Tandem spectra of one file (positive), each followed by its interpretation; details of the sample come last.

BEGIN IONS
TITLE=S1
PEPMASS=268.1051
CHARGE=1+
93.0727 31
97.0274 29
105.0359 32
116.9846 27
119.0451 31
120.0822 115 C8H10N+
126.0709 37
134.0580 34
136.0618 999 C5H6N5+
137.0643 55
150.0015 42
151.0006 37
152.0549 29
179.0068 31
182.0841 44
183.0197 29
191.0461 37
197.0200 28
204.9691 37
237.0258 27
248.8997 32
268.1034 137 precursor
END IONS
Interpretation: Likely formula C10H13N5O4 ([M+H]+, ion C10H14N5O4+). Likely class: Purine nucleosides. RT 54 s.
Chance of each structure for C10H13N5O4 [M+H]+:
Adenosine, Nc1ncnc2c1ncn2C1OC(CO)C(O)C1O 0.26
2-(hydroxymethyl)-5-(2-imino-1H-purin-9-yl)oxolane-3,4-diol, N=c1nc2c(c[nH]1)ncn2C1OC(CO)C(O)C1O 0.05
2-(6-aminopurin-9-yl)-5-methoxyoxolane-3,4-diol, COC1OC(n2cnc3c(N)ncnc32)C(O)C1O 0.04
2-(6-aminopurin-9-yl)oxane-3,4,5-triol, Nc1ncnc2c1ncn2C1OCC(O)C(O)C1O 0.03
not listed 0.62

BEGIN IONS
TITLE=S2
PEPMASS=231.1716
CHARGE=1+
84.0796 25
85.0262 41
86.0960 999 C5H12N+
87.0998 129
91.0533 38
94.0736 40
97.0661 25
109.0766 36
116.0706 66 C5H10NO2+
117.0753 92
118.0853 49
121.0647 231 C8H9O+
122.0692 85
123.0696 47
149.0706 25
162.8752 25
163.0529 27
170.0609 33
185.1656 113 C10H21N2O+
203.1735 24
211.0580 27
231.1728 152 precursor
END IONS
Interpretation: Likely formula C11H22N2O3 ([M+H]+, ion C11H23N2O3+). Likely class: Carboxylic acids and derivatives. RT 153 s.
Chance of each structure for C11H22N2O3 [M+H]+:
CCCCNCC(=O)NC(C(=O)O)C(C)C 0.30
Leucylvaline, CC(C)CC(N)C(=O)NC(C(=O)O)C(C)C 0.12
H-Ile-Val-OH, CCC(C)C(N)C(=O)NC(C(=O)O)C(C)C 0.07
Valylleucine, CC(C)CC(NC(=O)C(N)C(C)C)C(=O)O 0.04
not listed 0.47

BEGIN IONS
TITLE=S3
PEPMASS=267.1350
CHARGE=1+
75.0660 46
84.0808 43 C5H10N+
103.0544 50 C8H7+
120.0815 999 C8H10N+
121.0845 158
131.0505 41 C9H7O+
147.0747 37
147.1165 69 C11H15+
157.0970 90 C7H13N2O2+
158.1526 35
166.0879 494 C9H12NO2+
177.1050 110
185.0877 61
197.0128 41
205.1003 65
211.0310 83
221.1304 139 C12H17N2O2+
244.1703 79
245.1700 49
249.1287 110
250.8300 35
267.1368 141 precursor
END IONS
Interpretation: Likely formula C13H18N2O4 ([M+H]+, ion C13H19N2O4+). RT 153 s.
Chance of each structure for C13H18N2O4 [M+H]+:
H-Thr-Phe-OH, CC(O)C(N)C(=O)NC(Cc1ccccc1)C(=O)O 0.22
not listed 0.78

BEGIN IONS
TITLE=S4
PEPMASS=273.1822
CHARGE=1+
82.0651 10
86.0592 13
86.0974 34
93.0463 11
94.0654 11
98.0604 50 C5H8NO+
108.0809 32
110.0969 36
111.1009 14
112.0777 11
114.0385 11
116.0709 73 C5H10NO2+
128.1073 999 C7H14NO+
129.1107 106
142.1201 13
211.1448 14
227.1759 26
257.1505 34
273.1824 156 precursor
END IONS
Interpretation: Likely formula C13H24N2O4 ([M+H]+, ion C13H25N2O4+). RT 153 s.
Chance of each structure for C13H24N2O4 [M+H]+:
CC1CN(CC(=O)NC(C(=O)O)C(C)C)CC(C)O1 0.15
not listed 0.85

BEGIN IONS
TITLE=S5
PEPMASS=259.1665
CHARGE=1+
82.0641 73
84.0450 81 C4H6NO+
86.0953 78
94.0658 23
98.0616 34
100.0761 999 C5H10NO+
101.0788 72
102.0823 22
110.0718 36
113.0669 23
116.0705 54 C5H10NO2+
120.0821 44 C8H10N+
130.0639 36
130.0867 33
132.1021 102 C6H14NO2+
136.0918 24
143.1150 35
156.0719 36
156.0908 24
175.1208 25
197.0111 26
244.1005 37
END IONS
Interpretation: Likely formula C12H22N2O4 ([M+H]+, ion C12H23N2O4+). RT 154 s.

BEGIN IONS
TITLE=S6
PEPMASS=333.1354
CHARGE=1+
100.0765 164
105.0334 204 C7H5O+
120.0825 40
122.0347 62
123.0433 99
137.0603 921 C8H9O2+
138.0648 62
149.0606 745 C9H9O2+
150.0640 38
152.0629 37
153.0681 52
165.0654 36
167.0714 999 C9H11O3+
168.0540 42
168.0760 75
181.0624 50
211.0781 40
215.0735 29
271.0903 40
283.1016 35
288.1042 64
315.1241 30
END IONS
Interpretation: Ion formula C18H21O6+; adduct and structure open. This ion alone may not settle the call. RT 163 s.

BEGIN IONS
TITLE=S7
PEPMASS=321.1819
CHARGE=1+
105.0694 16 C8H9+
108.0812 14
110.0972 35
115.0546 14
116.0724 52
117.0692 24
118.0644 43
119.0732 126 C8H9N+•
120.0784 18
126.0927 16
128.1074 667 C7H14NO+
129.0698 13
129.1107 49
130.0640 22
143.0742 34
158.0982 108
159.1006 16
160.0810 33
176.1082 999 C11H14NO+
177.1112 133
319.1669 106
321.1831 97 precursor
END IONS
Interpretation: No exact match. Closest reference: Valylphenylalanine, CC(C)C(N)C(=O)NC(Cc1ccccc1)C(=O)O ([M+H]+ 265.1547), shifted by +56.0262 (+C3H4O). So [M+H]+ of C17H24N2O4. The formula is firmer than the structure. RT 165 s.

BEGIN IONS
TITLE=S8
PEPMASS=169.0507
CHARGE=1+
93.0580 42
95.0507 37
95.0870 45
99.0815 92
109.0286 38 C6H5O2+
109.0653 166
111.0441 105 C6H7O2+
123.0810 171
124.0901 41
125.0594 55 C7H9O2+
126.0321 228 C6H6O3+•
127.0767 44
128.0590 38
135.1085 37
141.0549 507 C7H9O3+
141.0932 87
142.0606 46
145.0501 37
151.0836 53
160.0418 36
167.0759 36
169.0510 999 precursor
END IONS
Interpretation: Ion formula C8H9O4+; adduct and structure open. RT 165 s.

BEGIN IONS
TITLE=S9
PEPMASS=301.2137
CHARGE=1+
86.0599 22
86.0983 22
122.0379 11
124.1112 18
137.0591 12
142.1238 999 C8H16NO+
143.1258 131
144.1301 12
168.1014 10
175.1138 11
301.2139 137 precursor
END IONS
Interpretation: Likely formula C15H28N2O4 ([M+H]+, ion C15H29N2O4+). Likely class: Carboxylic acids and derivatives. RT 167 s.

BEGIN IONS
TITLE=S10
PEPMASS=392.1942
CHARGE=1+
119.0364 10
130.0673 12
135.0695 11
149.0603 17
160.0618 132
162.0614 11
172.0617 93
173.0689 33
186.0827 23
187.0810 10
188.0591 26
189.0664 56 C10H9N2O2+
242.1413 19
260.1528 999
261.1548 110
390.1215 12
390.1646 12
392.1959 157 precursor
END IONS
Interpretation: Likely formula C18H25N5O5 ([M+H]+, ion C18H26N5O5+). RT 172 s.
Chance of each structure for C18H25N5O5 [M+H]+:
CCCCCC(O)c1cnc2c3ncn(C4OC(CO)C(O)C4O)c3ncn12 (in silico) 0.19
CCCCCC(O)C#Cc1nc(N)c2ncn(C3OC(CO)C(O)C3O)c2n1 0.12
not listed 0.69

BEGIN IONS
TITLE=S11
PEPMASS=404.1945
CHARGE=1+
80.0508 30
81.0725 21
89.0597 23
109.0744 23
133.0886 22
139.0816 27
145.0982 34
146.0965 27
159.0789 21
160.0655 57
163.0730 23
172.0624 187 C8H6N5+
173.0687 330
174.0780 167 C8H8N5+
260.1505 101
272.1058 24
272.1518 999 C14H18N5O+
273.1560 230
300.1887 52
301.1316 24
344.1343 25
404.1948 349 precursor
END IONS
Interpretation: Likely formula C19H25N5O5 ([M+H]+, ion C19H26N5O5+). RT 177 s.
Chance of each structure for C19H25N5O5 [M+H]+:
CCCCCC(=O)Cc1cnc2c3ncn(C4OC(CO)C(O)C4O)c3ncn12 (in silico) 0.20
Nc1nc(C#CCC2(O)CCCCC2)nc2c1ncn2C1OC(CO)C(O)C1O 0.04
not listed 0.76

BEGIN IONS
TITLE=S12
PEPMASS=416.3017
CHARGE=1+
85.0281 90 C4H5O2+
86.0966 13 C5H12N+
95.0850 12 C7H11+
107.0857 19 C8H11+
109.1019 27 C8H13+
121.1024 18 C9H13+
123.1159 19
125.0958 20 C8H13O+
143.1081 31 C8H15O2+
147.1173 14 C11H15+
167.0714 29 C9H11O3+
219.1746 14 C15H23O+
227.0624 11
233.0826 11
237.1853 29 C15H25O2+
245.0717 14
263.0807 22
321.2077 18 C19H29O4+
339.2164 11 C19H31O5+
387.1470 14
414.2868 134
416.3029 999 precursor
END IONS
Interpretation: acylcarnitine; CAR 15:1;O2; C22H41NO6; [M+H]+. The places of the oxygens and of any double bond are not determined. RT 179 s.

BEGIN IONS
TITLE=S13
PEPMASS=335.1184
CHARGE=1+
105.0575 167 C7H7N+•
106.0660 82 C7H8N+
121.0520 50 C5H5N4+
122.0618 60
124.0877 322 C6H10N3+
125.0905 20
132.0811 30 C9H10N+
137.0476 83 C7H7NO2+•
142.0869 35 C7H12NO2+
148.0766 106 C9H10NO+
149.0606 36 C9H9O2+
150.0683 18
150.0928 252 C9H12NO+
151.0948 30
164.0717 375 C9H10NO2+
165.0747 40
186.0351 122
204.0454 418
205.0487 27
212.0389 211 C9H10NO3S+
212.1080 47 C14H14NO+
335.1193 999 precursor
END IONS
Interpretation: Likely formula C15H18N4O3S ([M+H]+, ion C15H19N4O3S+). Likely class: Benzene and substituted derivatives. RT 180 s.

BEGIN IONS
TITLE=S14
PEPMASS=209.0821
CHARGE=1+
77.0384 57 C6H5+
89.0398 46 C7H5+
93.0683 49
103.0540 95 C8H7+
105.0341 158 C7H5O+
117.0336 69 C8H5O+
121.0680 44
123.0436 75 C7H7O2+
131.0514 72
134.0386 138
135.0817 54 C9H11O+
145.0302 110
147.0440 89 C9H7O2+
148.0526 53
149.0605 323 C9H9O2+
153.0575 76
177.0561 664 C10H9O3+
178.0636 56
191.0733 251
193.0505 59 C10H9O4+
194.0591 71 C10H10O4+•
209.0819 999 precursor
END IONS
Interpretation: Likely formula C11H12O4 ([M+H]+, ion C11H13O4+). RT 181 s.
Chance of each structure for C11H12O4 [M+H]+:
Sinapaldehyde, COc1cc(C=CC=O)cc(OC)c1O 0.33
Methyl ferulate, COC(=O)C=Cc1ccc(O)c(OC)c1 0.04
not listed 0.63

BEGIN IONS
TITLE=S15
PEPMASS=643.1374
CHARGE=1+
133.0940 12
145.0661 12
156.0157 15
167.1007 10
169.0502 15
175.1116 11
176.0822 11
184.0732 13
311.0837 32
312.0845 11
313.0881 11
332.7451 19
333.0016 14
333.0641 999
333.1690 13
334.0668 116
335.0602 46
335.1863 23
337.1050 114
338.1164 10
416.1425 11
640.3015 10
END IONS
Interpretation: Ion formula C24H28N8NaO8S2+; adduct and structure open. RT 189 s.

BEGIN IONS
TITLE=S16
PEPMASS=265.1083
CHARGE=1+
115.0550 235 C9H7+
117.0710 219 C9H9+
128.0600 91
130.0435 52
143.0497 52 C10H7O+
145.0650 416 C10H9O+
146.0720 60
147.0464 85
155.0612 73
156.0592 46
173.0602 959 C11H9O2+
174.0640 131
175.0401 58 C10H7O3+
190.0640 464 C11H10O3+•
191.0704 88 C11H11O3+
203.0726 141
205.0877 999 C12H13O3+
206.0891 107
217.0856 324 C13H13O3+
218.0908 79
223.0974 131 C12H15O4+
265.1078 59 precursor
END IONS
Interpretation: Ion formula C14H17O5+; adduct and structure open. RT 191 s.
Chance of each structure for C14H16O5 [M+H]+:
COC(=O)C=CC=Cc1cc(OC)c(O)c(OC)c1 0.13
not listed 0.87

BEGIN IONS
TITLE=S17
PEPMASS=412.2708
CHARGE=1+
85.0284 178 C4H5O2+
93.0727 41
107.0862 68 C8H11+
109.0646 49 C7H9O+
109.0996 100
121.0677 46
121.1028 40
135.0822 99
135.1184 34 C10H15+
144.1016 62 C7H14NO2+
147.1191 41
163.1488 52 C12H19+
173.1330 34 C13H17+
187.1504 37
189.1281 66 C13H17O+
233.1557 46 C15H21O2+
279.1620 38
307.1922 97 C18H27O4+
308.1887 35 C17H26NO4+
335.1891 77
410.2563 263
412.2710 999 precursor
END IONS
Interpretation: [M+H]+ of CAR 15:3;O2, C22H37NO6 (rule-based lipid annotation). RT 197 s.

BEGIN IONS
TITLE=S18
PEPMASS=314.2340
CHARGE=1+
85.0285 654 C4H5O2+
93.0694 26
95.0495 26
105.0338 265 C7H5O+
106.0406 22
121.0977 20
125.0653 22
127.0154 18
135.1160 40
137.0486 19
144.1016 72 C7H14NO2+
149.0610 999 C9H9O2+
150.0645 89
153.1289 42 C10H17O+
175.0143 20
191.1072 29
196.1748 19
209.1158 30
219.0607 20
252.1579 18
255.1599 63 C14H23O4+
314.2356 833 precursor
END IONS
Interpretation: [M+H]+ of CAR 10:1, C17H31NO4 (rule-based lipid annotation). RT 203 s.

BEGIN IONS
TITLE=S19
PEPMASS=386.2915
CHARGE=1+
81.0697 72 C6H9+
83.0848 41 C6H11+
84.0848 7
85.0283 36 C4H5O2+
93.0691 10
95.0849 174 C7H11+
96.0869 9
97.1034 21
105.0689 42
109.1011 96 C8H13+
121.0994 10
123.1172 37 C9H15+
125.1015 7
144.1040 29
145.0500 10 C6H9O4+
145.0983 7
165.1637 42 C12H21+
173.0958 7 C12H13O+
183.1763 107 C12H23O+
207.1753 7 C14H23O+
327.2172 20 C18H31O5+
386.2924 999 precursor
END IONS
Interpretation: Ion formula C21H40NO5+; adduct and structure open. RT 236 s.

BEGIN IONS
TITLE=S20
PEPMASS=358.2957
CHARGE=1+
85.0286 536 C4H5O2+
86.0326 37
99.0468 25
103.0794 19
105.0329 57 C7H5O+
105.0712 25 C8H9+
108.0815 19
121.1028 52
144.1005 21
163.0757 193 C10H11O2+
163.1117 19
175.1511 27
197.2031 25
198.1937 19
215.1496 19
257.1543 42
277.2174 29 C18H29O2+
299.2227 192 C17H31O4+
300.2301 29
340.2812 61
341.2911 20
358.2976 999 precursor
END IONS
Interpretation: Ion formula C20H40NO4+; adduct and structure open. Likely class: Fatty Acyls. RT 258 s.

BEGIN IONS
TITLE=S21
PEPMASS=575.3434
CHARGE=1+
81.0705 187 C6H9+
83.0848 405 C6H11+
93.0713 135 C7H9+
97.1022 342 C7H13+
125.0971 621 C8H13O+
126.1009 211
153.0902 195
171.1080 251
189.1127 514 C9H17O4+
227.1288 662 C12H19O4+
228.1318 204
245.1428 419
313.2045 147
337.1061 217
369.2276 332 C20H33O6+
387.2401 999 C20H35O7+
388.2435 244
397.2247 274 C21H33O7+
415.2336 350 C21H35O8+
539.3248 421 C29H47O9+
540.3303 222 C29H48O9+•
557.3330 788 C29H49O10+
END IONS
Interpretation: Likely formula C29H50O11 ([M+H]+, ion C29H51O11+). Likely class: Glycerolipids. RT 261 s.

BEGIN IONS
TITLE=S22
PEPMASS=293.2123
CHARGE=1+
93.0689 49
95.0487 167 C6H7O+
99.0794 69
137.0939 37
141.0932 79
149.0951 45
149.1394 49
151.1118 584 C10H15O+
159.1148 66
163.1125 173 C11H15O+
165.1247 45
175.1158 66
177.1259 74
179.1419 45
201.8693 38
205.1220 81 C13H17O2+
216.0517 36
217.0722 38
223.1396 108
247.2125 91
275.1997 183
293.2138 999 precursor
END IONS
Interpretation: Ion formula C18H29O3+; adduct and structure open. RT 292 s.
Chance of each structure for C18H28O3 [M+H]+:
Mueggelone, CCC=CCC1OC1C=CC1CCCCCCCC(=O)O1 0.05
12,13(S)-EOTrE, CCC=CCC1OC1=CC=CCCCCCCCC(=O)O 0.04
not listed 0.91

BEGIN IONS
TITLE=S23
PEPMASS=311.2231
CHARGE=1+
77.0391 388 C6H5+
83.0846 101
105.0335 999 C7H5O+
111.0433 158
115.0405 101 C5H7O3+
133.9903 101
135.1201 146
139.0764 170 C8H11O2+
149.0603 707 C9H9O2+
151.0937 107
153.0564 149
190.1012 137
233.1566 125
233.1916 113 C16H25O+
253.2211 116
277.2194 104
291.2345 119
292.2386 104
293.2114 641 C18H29O3+
294.2133 191
295.0966 116
299.0308 110
END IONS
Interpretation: Ion formula C18H31O4+; adduct and structure open. RT 298 s.

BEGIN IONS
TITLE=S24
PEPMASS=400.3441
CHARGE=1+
81.0767 16
84.8648 18
85.0287 651 C4H5O2+
86.0325 40
89.0513 18
95.0836 22
105.0336 350 C7H5O+
106.0380 25
121.0653 22
133.1013 19
137.0621 16
160.9905 18
161.0996 25
163.0768 754 C10H11O2+
164.0766 17
219.1807 16
225.0994 18
271.1565 89
326.7450 20
341.2718 154 C20H37O4+
342.2738 18
400.3439 999 precursor
END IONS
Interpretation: Ion formula C23H46NO4+; adduct and structure open. RT 322 s.

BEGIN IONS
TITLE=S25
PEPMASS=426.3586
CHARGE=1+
85.0282 551 C4H5O2+
86.0321 48
87.0430 27
89.0596 107
95.0862 67 C7H11+
99.1197 31
133.0860 58
143.0876 21
149.1302 28
151.0954 32
189.0489 22
213.1051 25
242.0771 25
251.0859 32
282.2556 22
319.1920 29
323.0831 24
355.2141 24
367.2761 54
424.2701 200
424.7771 92
426.3595 999 precursor
END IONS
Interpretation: Ion formula C25H48NO4+; adduct and structure open. Likely class: Fatty Acyls. RT 332 s.

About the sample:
Species: Homo sapiens
Mass spectrometer: maXis
Study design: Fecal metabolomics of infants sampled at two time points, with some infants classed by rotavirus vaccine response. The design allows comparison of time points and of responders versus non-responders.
Run details: material: stool; recent antibiotic use: <1 month; extract: ethanol extraction; clinical group: rotavirus vaccine non-responder
Dataset: CMI - UVA Fecal Metabolomics 10.11.2018
Keywords: CMI, GNPS, Fecal, Metabolomics
